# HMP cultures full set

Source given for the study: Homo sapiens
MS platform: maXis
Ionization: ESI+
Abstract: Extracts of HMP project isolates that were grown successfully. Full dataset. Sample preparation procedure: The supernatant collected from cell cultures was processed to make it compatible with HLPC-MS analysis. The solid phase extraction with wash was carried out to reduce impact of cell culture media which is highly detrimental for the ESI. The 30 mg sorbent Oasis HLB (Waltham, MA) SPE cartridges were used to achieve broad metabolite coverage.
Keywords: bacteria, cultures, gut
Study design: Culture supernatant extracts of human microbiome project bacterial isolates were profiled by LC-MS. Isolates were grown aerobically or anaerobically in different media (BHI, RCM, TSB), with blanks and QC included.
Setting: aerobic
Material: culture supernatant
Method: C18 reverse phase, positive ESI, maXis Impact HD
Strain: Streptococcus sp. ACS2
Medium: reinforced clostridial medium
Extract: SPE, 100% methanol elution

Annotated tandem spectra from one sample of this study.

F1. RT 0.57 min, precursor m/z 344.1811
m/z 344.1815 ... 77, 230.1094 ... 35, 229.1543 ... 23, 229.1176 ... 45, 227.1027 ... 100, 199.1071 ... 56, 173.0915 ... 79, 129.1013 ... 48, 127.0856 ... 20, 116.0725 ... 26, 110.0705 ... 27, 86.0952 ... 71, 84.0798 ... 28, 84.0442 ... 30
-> Likely formula C15H25N3O6 ([M+H]+, ion C15H26N3O6+).
Peak assignments: 84.0442: C4H6NO+ | 84.0798: C5H10N+ | 86.0952: C5H12N+ | 110.0705: C5H8N3+ | 127.0856: C6H11N2O+ | 129.1013: C6H13N2O+ | 173.0915: C7H13N2O3+ | 199.1071: C9H15N2O3+ | 227.1027: C10H15N2O4+ | 229.1176: C10H17N2O4+ | 229.1543: C11H21N2O3+ | 344.1815: C15H26N3O6+ (precursor)

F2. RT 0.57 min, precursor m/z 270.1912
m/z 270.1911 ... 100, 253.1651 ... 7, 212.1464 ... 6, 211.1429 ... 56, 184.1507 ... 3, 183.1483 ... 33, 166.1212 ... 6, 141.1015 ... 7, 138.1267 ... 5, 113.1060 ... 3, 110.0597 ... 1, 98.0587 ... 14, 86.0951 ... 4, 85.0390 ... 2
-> Likely formula C12H23N5O2 ([M+H]+, ion C12H24N5O2+). Likely class: Carboxylic acids and derivatives.
Possible structures for C12H23N5O2 [M+H]+ (probability): cyclo(L-Leu-Arg), CC(C)CC1NC(=O)C(CCCNC(=N)N)NC1=O, p=0.44 | CCC(C)C1NC(=O)C(CCCNC(=N)N)NC1=O (in silico), p=0.07 | not listed, p=0.49
Peak assignments: 86.0951: C5H12N+ | 98.0587: C5H8NO+ | 113.1060: C6H13N2+ | 138.1267: C9H16N+ | 141.1015: C7H13N2O+ | 166.1212: C10H16NO+ | 183.1483: C10H19N2O+ (C2H5N3O lost) | 211.1429: C11H19N2O2+ (CH5N3 lost) | 253.1651: C12H21N4O2+ (NH3 lost) | 270.1911: C12H24N5O2+ (precursor)

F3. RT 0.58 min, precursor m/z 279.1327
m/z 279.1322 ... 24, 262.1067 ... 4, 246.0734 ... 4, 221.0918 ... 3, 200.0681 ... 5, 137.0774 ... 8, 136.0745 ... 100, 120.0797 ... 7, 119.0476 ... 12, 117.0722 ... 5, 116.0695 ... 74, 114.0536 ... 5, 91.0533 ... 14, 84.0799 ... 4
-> tyrosyl-proline, C14H18N2O4, [M+H]+, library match (level 2). SMILES C1CCC(C(=O)O)N1C(=O)C(N)Cc1ccc(O)cc1. Compound class: Organic acids and derivatives / Carboxylic acids and derivatives.
Peak assignments: 84.0799: C5H10N+ | 91.0533: C7H7+ benzyl/tropylium | 114.0536: C5H8NO2+ (*N1CCCC1C(=O)O) | 116.0695: C5H10NO2+ (*N1CCCC1C(=O)O) | 119.0476: C8H7O+ | 136.0745: C8H10NO+ tyrosine immonium | 262.1067: C14H16NO4+ (NH3 lost) | 279.1322: C14H19N2O4+ (precursor)
